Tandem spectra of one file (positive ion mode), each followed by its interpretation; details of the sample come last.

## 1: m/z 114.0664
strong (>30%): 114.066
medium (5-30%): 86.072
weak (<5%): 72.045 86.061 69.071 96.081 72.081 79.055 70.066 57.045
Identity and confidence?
Composition C4H8N3O+; not identified further. Confidence 0.99. tR 308 s.
Chance of each structure for C4H9N3O2 [M+H-H2O]+: Creatine, CN(CC(=O)O)C(=N)N 20%; other 80%
Assigned peaks: 114.066: precursor; 86.072: C3H8N3+ loss of CO; 72.045: C3H6NO+ loss of CH2N2; 57.045: C2H5N2+ loss of C2H3NO

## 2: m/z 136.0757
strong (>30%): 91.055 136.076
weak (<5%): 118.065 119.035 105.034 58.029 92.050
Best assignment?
Composition C8H10NO+; not identified further. Class: Benzene and substituted derivatives. Confidence 1.00. tR 308 s.
Assigned peaks: 136.076: precursor; 118.065: C8H8N+ loss of H2O; 105.034: C7H5O+ loss of CH5N; 91.055: C7H7+ loss of CH3NO

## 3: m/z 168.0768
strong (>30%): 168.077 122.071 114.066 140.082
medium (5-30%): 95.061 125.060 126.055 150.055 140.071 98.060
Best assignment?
Composition C7H10N3O2+; not identified further. Confidence 0.98. tR 309 s.
Assigned peaks: 168.077: precursor; 140.082: C6H10N3O+ loss of CO; 126.055: C6H8NO2+ loss of CH2N2; 122.071: C6H8N3+ loss of CH2O2; 114.066: C4H8N3O+ loss of C3H2O; 98.060: C5H8NO+ loss of C2H2N2O; 95.061: C5H7N2+ loss of C2H3NO2

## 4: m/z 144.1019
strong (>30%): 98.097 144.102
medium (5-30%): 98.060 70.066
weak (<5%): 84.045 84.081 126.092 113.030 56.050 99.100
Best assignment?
Composition C7H14NO2+; not identified further. Confidence 1.00. tR 310 s.
Assigned peaks: 144.102: precursor; 126.092: C7H12NO+ loss of H2O; 98.097: C6H12N+ loss of CH2O2; 98.060: C5H8NO+ loss of C2H6O; 84.081: C5H10N+ loss of C2H4O2; 84.045: C4H6NO+ loss of C3H8O; 70.066: C4H8N+ loss of C3H6O2

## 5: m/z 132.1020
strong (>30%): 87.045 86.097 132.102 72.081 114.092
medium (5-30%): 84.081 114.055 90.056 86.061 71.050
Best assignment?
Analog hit: N-butyrylglycine | CCCC(=O)NCC(=O)O | [M+H]+ | delta -13.9793 | +H2 -O. (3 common, 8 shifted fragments) Likely C6H13NO2, observed as [M+H]+. Treat the relationship as a lead only. tR 311 s.
Assigned peaks: 132.102: precursor; 114.092: C6H12NO+ loss of H2O; 90.056: C3H8NO2+ loss of C3H6; 87.045: C4H7O2+ loss of C2H7N; 86.097: C5H12N+ loss of CH2O2; 86.061: C4H8NO+ loss of C2H6O; 84.081: C5H10N+ loss of CH4O2; 72.081: C4H10N+ loss of C2H4O2

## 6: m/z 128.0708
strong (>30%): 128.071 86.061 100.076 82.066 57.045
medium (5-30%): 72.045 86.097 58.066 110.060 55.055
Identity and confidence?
Composition C6H10NO2+; not identified further. Confidence 0.92. tR 312 s.
Assigned peaks: 128.071: precursor; 110.060: C6H8NO+ loss of H2O; 100.076: C5H10NO+ loss of CO; 86.061: C4H8NO+ loss of C2H2O; 82.066: C5H8N+ loss of CH2O2; 72.045: C3H6NO+ loss of C3H4O; 58.066: C3H8N+ loss of C3H2O2; 55.055: C4H7+ loss of C2H3NO2

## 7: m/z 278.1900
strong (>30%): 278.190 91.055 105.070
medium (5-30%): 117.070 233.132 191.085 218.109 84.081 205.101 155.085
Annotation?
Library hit: Amitriptyline; C20H23N; [M+H]+; CN(C)CCC=C1c2ccccc2CCc2ccccc21. Compound class: Benzenoids / Dibenzocycloheptenes. tR 314 s.
Assigned peaks: 278.190: precursor; 233.132: C18H17+ loss of C2H7N; 218.109: C17H14+•; 205.101: C16H13+ (*C=C1c2ccccc2CCc2ccccc21); 191.085: C15H11+ loss of C5H13N; 155.085: C12H11+; 117.070: C9H9+; 105.070: C8H9+; 91.055: C7H7+ benzyl/tropylium; 84.081: C5H10N+

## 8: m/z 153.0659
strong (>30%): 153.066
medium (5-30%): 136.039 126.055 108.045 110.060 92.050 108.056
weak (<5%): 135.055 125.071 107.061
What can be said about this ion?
C7H9N2O2+; most likely C7H8N2O2 as [M+H]+. No structure assigned. Confidence 0.95. tR 314 s.
Assigned peaks: 153.066: precursor; 136.039: C7H6NO2+ loss of NH3; 135.055: C7H7N2O+ loss of H2O; 126.055: C6H8NO2+ loss of HCN; 125.071: C6H9N2O+ loss of CO; 110.060: C6H8NO+ loss of HNCO; 108.045: C6H6NO+ loss of CH3NO; 107.061: C6H7N2+ loss of CH2O2; 92.050: C6H6N+ loss of CH3NO2

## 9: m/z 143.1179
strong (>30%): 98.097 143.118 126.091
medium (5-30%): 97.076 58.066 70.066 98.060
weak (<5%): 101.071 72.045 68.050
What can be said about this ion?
Composition C7H15N2O+; not identified further. Confidence 1.00. tR 315 s.
Assigned peaks: 143.118: precursor; 126.091: C7H12NO+ loss of NH3; 101.071: C4H9N2O+ loss of C3H6; 98.097: C6H12N+ loss of CH3NO; 98.060: C5H8NO+ loss of C2H7N; 97.076: C5H9N2+ loss of C2H6O; 70.066: C4H8N+ loss of C3H7NO; 58.066: C3H8N+ loss of C4H7NO

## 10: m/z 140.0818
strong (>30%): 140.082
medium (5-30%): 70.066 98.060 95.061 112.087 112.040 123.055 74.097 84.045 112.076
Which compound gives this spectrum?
Composition C6H10N3O+; not identified further. Confidence 0.99. tR 316 s.
Assigned peaks: 140.082: precursor; 123.055: C6H7N2O+ loss of NH3; 112.087: C5H10N3+ loss of CO; 98.060: C5H8NO+ loss of CH2N2; 95.061: C5H7N2+ loss of CH3NO; 84.045: C4H6NO+ loss of C2H4N2; 70.066: C4H8N+ loss of C2H2N2O

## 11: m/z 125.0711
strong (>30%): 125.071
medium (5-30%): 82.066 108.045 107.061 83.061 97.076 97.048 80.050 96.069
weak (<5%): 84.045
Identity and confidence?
Composition C6H9N2O+; not identified further. Confidence 1.00. tR 317 s.
Assigned peaks: 125.071: precursor; 108.045: C6H6NO+ loss of NH3; 107.061: C6H7N2+ loss of H2O; 97.076: C5H9N2+ loss of CO; 84.045: C4H6NO+ loss of C2H3N; 83.061: C4H7N2+ loss of C2H2O; 82.066: C5H8N+ loss of HNCO; 80.050: C5H6N+ loss of CH3NO

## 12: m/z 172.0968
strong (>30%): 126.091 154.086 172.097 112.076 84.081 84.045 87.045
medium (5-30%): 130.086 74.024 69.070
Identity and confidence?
C8H14NO3+; most likely C8H13NO3 as [M+H]+. No structure assigned. Confidence 0.88. tR 317 s.
Assigned peaks: 172.097: precursor; 154.086: C8H12NO2+ loss of H2O; 130.086: C6H12NO2+ loss of C2H2O; 126.091: C7H12NO+ loss of CH2O2; 112.076: C6H10NO+ loss of C2H4O2; 87.045: C4H7O2+ loss of C4H7NO; 84.081: C5H10N+ loss of C3H4O3; 84.045: C4H6NO+ loss of C4H8O2; 74.024: C2H4NO2+ loss of C6H10O; 69.070: C5H9+

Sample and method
MS platform: Q Exactive Plus
Sample: material: carnitine standard; method: positive mode, Q Exactive Plus; run type: standard
Study: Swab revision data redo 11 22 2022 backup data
Tags: mass spectrometry, Carnitine, Cyclobenzaprine, Hydroxybupropion, Phenylacetyl L-glutamine
